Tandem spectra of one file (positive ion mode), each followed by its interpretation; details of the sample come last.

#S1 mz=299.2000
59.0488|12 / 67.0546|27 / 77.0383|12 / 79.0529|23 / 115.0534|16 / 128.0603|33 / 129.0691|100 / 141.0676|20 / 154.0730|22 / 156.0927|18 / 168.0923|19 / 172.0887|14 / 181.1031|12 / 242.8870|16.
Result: Composition C20H27O2+; not identified further. Confidence 0.98. Retention 6.9 min.
Possible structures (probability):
- Norethynodrel, C#CC1(O)CCC2C3CCC4=C(CCC(=O)C4)C3CCC21C as [M+H]+: 24%
- C=CC(O)C#CC#CCC=CCCCCCCCCOC(C)=O as [M+H-H2O]+: 7%
- 15-deoxy-PGJ2, CCCCCC=CC=C1C(=O)C=CC1CC=CCCCC(=O)O as [M+H-H2O]+: 7%
- something else: 62%

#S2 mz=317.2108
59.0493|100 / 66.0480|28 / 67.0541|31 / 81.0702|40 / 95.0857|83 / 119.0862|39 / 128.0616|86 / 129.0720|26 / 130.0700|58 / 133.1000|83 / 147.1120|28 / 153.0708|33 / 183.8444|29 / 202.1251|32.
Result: Composition C20H29O3+; not identified further. Confidence 0.95. Retention 7.6 min.

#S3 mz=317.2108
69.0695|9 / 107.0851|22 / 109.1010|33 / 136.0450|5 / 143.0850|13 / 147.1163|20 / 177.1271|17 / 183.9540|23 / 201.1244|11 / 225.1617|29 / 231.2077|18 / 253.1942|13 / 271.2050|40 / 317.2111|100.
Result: Composition C20H29O3+; not identified further. Confidence 0.95. Retention 7.2 min.

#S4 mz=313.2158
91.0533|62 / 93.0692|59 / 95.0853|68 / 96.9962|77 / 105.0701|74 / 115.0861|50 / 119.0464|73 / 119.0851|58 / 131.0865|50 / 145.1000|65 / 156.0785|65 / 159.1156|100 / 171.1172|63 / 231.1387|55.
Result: Composition C21H29O2+; not identified further. Confidence 0.98. Retention 7.2 min.

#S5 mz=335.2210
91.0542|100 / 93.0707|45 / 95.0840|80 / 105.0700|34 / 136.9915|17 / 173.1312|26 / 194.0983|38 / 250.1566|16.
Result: Composition C20H31O4+; not identified further. Confidence 0.96. Retention 6.5 min.
Possible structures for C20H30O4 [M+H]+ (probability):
- Kamebanin, C=C1C(=O)C23C(O)CC4C(C)(C)CCC(O)C4(C)C2CCC1C3O: 16%
- something else: 84%

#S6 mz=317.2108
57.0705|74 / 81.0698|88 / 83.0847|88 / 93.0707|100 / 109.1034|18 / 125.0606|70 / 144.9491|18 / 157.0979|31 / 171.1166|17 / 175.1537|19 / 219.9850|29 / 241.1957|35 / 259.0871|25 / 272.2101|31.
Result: Composition C20H29O3+; not identified further. Confidence 0.91. Retention 7.8 min.
Possible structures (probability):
- delta-12-PGJ2 (LMFA03010020), CCCCCC(O)CC=C1C(=O)C=CC1CC=CCCCC(=O)O as [M+H-H2O]+: 11%
- CCC(=CCOc1ccc2c(c1)OCC2)CCC1OC1(C)CC as [M+H]+: 7%
- CCC1(C)OC1CCC(C)=CCOc1ccc2c(c1)OC(C)C2 as [M+H]+: 4%
- CCC1(C)OC1CCC(C)=CCOc1ccc2c(c1)OCC2C as [M+H]+: 4%
- something else: 74%

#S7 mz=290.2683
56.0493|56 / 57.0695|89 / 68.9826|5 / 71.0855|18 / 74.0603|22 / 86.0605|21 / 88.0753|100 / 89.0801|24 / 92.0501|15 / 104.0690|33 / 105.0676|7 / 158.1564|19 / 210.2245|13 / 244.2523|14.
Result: Composition C16H36NO3+; not identified further. Confidence 0.95. Retention 6.3 min.

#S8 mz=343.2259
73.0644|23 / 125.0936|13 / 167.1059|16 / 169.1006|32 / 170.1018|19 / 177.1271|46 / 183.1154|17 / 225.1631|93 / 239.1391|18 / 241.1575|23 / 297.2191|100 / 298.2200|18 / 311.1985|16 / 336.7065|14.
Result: Composition C22H31O3+; not identified further. Confidence 0.94. Retention 6.5 min.

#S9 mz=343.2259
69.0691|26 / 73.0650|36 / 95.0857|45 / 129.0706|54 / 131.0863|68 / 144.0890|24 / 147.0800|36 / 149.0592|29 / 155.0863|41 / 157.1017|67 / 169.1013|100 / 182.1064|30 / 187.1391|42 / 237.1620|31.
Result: Composition C22H31O3+; not identified further. Confidence 0.98. Retention 6.5 min.

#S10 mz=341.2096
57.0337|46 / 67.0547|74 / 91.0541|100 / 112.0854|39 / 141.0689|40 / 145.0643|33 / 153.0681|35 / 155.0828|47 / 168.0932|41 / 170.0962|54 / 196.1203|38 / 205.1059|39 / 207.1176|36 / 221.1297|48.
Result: Composition C22H29O3+; not identified further. Confidence 0.93. Retention 6.5 min.

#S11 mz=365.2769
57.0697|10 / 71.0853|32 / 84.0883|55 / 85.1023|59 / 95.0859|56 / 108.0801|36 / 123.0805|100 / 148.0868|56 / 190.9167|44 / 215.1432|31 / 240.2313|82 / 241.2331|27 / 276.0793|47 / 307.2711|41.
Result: [M+Na]+ of C19H38N2O3: Lauramidopropyl betaine, CCCCCCCCCCCC(=O)NCCC[N+](C)(C)CC(=O)[O-], or an isomer much like it. Confidence 1.00. Retention 6.2 min.
Possible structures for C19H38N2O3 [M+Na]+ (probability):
- Lauramidopropyl betaine, CCCCCCCCCCCC(=O)NCCC[N+](C)(C)CC(=O)[O-]: 100%
- something else: 0%

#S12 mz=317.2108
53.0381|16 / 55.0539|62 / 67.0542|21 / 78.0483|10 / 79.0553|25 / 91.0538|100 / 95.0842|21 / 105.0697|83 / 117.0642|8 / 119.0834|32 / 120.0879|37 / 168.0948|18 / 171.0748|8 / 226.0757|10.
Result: Composition C20H29O3+; not identified further. Confidence 0.99. Retention 7.9 min.
Possible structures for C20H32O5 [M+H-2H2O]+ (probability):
- PGI2, CCCCCC(O)C=CC1C(O)CC2OC(=CCCCC(=O)O)CC21: 17%
- Prostaglandin H2, CCCCCC(O)C=CC1C2CC(OO2)C1CC=CCCCC(=O)O: 5%
- PGD2 (LMFA03010004), CCCCCC(O)C=CC1C(=O)CC(O)C1CC=CCCCC(=O)O: 4%
- something else: 74%

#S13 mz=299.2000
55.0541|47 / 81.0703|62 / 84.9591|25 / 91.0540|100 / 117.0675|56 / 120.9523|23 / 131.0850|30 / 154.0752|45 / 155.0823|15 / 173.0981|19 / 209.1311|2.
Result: Composition C20H27O2+; not identified further. Confidence 1.00. Retention 7.1 min.

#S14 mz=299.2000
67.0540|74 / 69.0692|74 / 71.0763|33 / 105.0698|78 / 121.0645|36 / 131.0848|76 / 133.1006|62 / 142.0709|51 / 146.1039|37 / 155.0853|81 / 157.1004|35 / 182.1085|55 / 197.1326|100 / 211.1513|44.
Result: Composition C20H27O2+; not identified further. Confidence 0.98. Retention 7.9 min.
Possible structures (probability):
- CC(C)(O)c1ccc2c(c1)CCC1C(C)(C(=O)O)CCCC21C as [M+H-H2O]+: 6%
- CC(C)c1ccc2c(c1)C=CC1C(C)(C(=O)O)CCCC21C as [M+H]+: 3%
- CC1(O)CCC2C3CCC4=CC(=O)CCC4(C)C34OC4CC21C as [M+H-H2O]+: 3%
- something else: 88%

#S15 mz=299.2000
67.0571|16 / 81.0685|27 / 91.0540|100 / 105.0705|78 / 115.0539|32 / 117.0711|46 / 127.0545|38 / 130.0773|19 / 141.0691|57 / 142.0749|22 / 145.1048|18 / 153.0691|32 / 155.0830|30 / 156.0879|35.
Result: Composition C20H27O2+; not identified further. Confidence 1.00. Retention 6.9 min.

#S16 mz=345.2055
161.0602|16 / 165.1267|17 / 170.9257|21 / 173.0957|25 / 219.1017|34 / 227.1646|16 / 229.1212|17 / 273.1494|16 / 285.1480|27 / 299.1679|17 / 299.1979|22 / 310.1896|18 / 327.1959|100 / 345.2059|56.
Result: Composition C21H29O4+; not identified further. Confidence 0.99. Retention 6.1 min.

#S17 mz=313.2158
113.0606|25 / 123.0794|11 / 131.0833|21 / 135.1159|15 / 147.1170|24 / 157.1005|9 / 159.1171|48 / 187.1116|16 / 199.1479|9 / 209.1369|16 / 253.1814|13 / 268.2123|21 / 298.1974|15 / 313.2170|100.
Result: Composition C21H29O2+; not identified further. Confidence 0.98. Retention 7.2 min.
Possible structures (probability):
- hydroxyprogesterone, CC(=O)C1(O)CCC2C3CCC4=CC(=O)CCC4(C)C3CCC21C as [M+H-H2O]+: 24%
- CC=CC12CCC(=O)C=C1CCC1C3CCC(=O)C3(C)CCC12 as [M+H]+: 7%
- C=C1C=C2CCC3C4CCC(=O)C4(C)CCC3C23COCC1C3 as [M+H]+: 6%
- something else: 63%

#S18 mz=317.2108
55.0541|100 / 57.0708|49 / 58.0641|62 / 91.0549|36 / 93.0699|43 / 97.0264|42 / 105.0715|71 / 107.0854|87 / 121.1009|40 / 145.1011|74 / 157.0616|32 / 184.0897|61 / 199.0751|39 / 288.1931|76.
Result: Composition C20H29O3+; not identified further. Confidence 0.99. Retention 7.9 min.
Possible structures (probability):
- PGI2, CCCCCC(O)C=CC1C(O)CC2OC(=CCCCC(=O)O)CC21 as [M+H-2H2O]+: 23%
- CC(O)CC(=O)OC1C(Cc2ccccc2)CC2CC1C2(C)C as [M+H]+: 3%
- something else: 74%

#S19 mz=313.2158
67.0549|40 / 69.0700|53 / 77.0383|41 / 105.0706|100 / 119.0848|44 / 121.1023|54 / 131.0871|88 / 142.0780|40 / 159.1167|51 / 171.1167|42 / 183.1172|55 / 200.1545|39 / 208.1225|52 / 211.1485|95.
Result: Composition C21H29O2+; not identified further. Confidence 0.95. Retention 7.4 min.
Possible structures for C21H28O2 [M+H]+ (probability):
- dydrogesterone, CC(=O)C1CCC2C3C=CC4=CC(=O)CCC4(C)C3CCC12C: 24%
- something else: 76%

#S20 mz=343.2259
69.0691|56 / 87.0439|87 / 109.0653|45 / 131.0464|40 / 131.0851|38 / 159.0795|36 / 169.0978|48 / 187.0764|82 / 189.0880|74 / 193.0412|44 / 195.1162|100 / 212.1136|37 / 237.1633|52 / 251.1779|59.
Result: Composition C22H31O3+; not identified further. Confidence 0.94. Retention 6.7 min.

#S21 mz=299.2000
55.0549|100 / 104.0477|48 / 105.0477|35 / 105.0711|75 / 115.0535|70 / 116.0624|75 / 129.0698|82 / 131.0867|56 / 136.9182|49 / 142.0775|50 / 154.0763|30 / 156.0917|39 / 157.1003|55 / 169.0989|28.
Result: Composition C20H27O2+; not identified further. Confidence 0.99. Retention 6.8 min.

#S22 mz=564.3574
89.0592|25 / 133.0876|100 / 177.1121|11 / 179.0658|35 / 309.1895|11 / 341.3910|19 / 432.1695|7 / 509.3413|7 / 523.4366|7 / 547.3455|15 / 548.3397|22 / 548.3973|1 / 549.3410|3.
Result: Composition C24H54NO13+; not identified further. Confidence 0.97. Retention 6.6 min.

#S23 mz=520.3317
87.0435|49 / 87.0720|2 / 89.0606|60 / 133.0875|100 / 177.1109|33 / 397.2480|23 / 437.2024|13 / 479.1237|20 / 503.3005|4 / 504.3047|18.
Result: Composition C22H50NO12+; not identified further. Class: Organooxygen compounds. Confidence 0.98. Retention 6.8 min.

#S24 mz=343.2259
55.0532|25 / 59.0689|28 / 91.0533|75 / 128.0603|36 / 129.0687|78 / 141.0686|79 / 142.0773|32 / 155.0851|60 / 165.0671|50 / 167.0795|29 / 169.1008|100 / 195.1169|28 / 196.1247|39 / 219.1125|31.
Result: Composition C22H31O3+; not identified further. Confidence 0.91. Retention 6.5 min.

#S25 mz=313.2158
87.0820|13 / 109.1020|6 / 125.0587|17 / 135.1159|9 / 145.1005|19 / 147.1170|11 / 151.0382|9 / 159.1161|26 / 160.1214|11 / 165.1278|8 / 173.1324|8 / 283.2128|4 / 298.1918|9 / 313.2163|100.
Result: Composition C21H29O2+; not identified further. Confidence 0.94. Retention 7.4 min.

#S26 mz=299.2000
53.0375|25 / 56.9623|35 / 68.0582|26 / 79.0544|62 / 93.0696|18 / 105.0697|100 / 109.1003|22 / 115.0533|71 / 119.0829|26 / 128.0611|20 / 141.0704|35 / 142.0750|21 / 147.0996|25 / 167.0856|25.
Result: Composition C20H27O2+; not identified further. Confidence 1.00. Retention 6.9 min.
Possible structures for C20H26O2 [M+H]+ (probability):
- Norethynodrel, C#CC1(O)CCC2C3CCC4=C(CCC(=O)C4)C3CCC21C: 6%
- C#CC1CC2=CC(=O)CCC2C2CCC3(C)C(O)CCC3C12: 6%
- C#CC1CCC2C3C(O)CC4=CC(=O)CCC4C3CCC12C: 3%
- something else: 85%

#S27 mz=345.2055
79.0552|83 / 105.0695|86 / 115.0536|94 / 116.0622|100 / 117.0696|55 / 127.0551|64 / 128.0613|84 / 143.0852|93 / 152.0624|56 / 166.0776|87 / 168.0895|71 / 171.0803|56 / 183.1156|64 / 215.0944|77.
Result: Composition C21H29O4+; not identified further. Confidence 0.99. Retention 6.0 min.

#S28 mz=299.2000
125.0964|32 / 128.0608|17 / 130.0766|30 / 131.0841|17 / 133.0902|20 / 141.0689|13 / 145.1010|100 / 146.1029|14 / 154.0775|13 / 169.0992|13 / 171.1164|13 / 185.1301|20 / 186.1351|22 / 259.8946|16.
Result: Composition C20H27O2+; not identified further. Confidence 0.98. Retention 6.9 min.

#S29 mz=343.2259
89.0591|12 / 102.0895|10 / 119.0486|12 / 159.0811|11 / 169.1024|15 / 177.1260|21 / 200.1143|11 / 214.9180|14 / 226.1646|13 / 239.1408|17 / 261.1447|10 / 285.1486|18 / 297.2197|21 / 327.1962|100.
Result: Composition C22H31O3+; not identified further. Confidence 0.97. Retention 6.1 min.

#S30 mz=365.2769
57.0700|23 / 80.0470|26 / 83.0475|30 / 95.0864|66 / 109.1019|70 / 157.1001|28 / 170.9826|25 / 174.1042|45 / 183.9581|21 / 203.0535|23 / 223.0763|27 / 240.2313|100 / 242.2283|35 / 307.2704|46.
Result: [M+Na]+ of C19H38N2O3: Lauramidopropyl betaine, CCCCCCCCCCCC(=O)NCCC[N+](C)(C)CC(=O)[O-], or an isomer much like it. Confidence 1.00. Retention 6.2 min.
Possible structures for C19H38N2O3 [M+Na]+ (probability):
- Lauramidopropyl betaine, CCCCCCCCCCCC(=O)NCCC[N+](C)(C)CC(=O)[O-]: 100%
- something else: 0%

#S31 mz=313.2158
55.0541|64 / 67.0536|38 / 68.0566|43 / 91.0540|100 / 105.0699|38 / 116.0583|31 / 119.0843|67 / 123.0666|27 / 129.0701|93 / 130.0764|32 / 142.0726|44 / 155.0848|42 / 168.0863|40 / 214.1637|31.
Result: Composition C21H29O2+; not identified further. Confidence 0.96. Retention 7.3 min.
Possible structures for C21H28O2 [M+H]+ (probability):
- C#CC1(O)CCC2C3CCC4CC(=O)C=CC4(C)C3CCC21C: 18%
- something else: 82%

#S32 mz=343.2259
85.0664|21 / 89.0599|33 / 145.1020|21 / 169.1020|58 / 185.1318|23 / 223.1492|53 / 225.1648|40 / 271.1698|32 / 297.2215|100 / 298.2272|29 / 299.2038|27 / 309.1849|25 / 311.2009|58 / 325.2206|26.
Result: Composition C22H31O3+; not identified further. Confidence 0.98. Retention 6.5 min.

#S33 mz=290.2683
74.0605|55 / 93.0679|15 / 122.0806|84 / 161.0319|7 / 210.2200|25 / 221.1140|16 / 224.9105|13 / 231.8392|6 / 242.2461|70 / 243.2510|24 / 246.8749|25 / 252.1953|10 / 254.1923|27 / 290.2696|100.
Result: Composition C16H36NO3+; not identified further. Confidence 0.91. Retention 6.4 min.

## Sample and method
Sample origin: Tolypocladium inflatum
MS platform: 6545 Q-TOF LC/MS
Preparation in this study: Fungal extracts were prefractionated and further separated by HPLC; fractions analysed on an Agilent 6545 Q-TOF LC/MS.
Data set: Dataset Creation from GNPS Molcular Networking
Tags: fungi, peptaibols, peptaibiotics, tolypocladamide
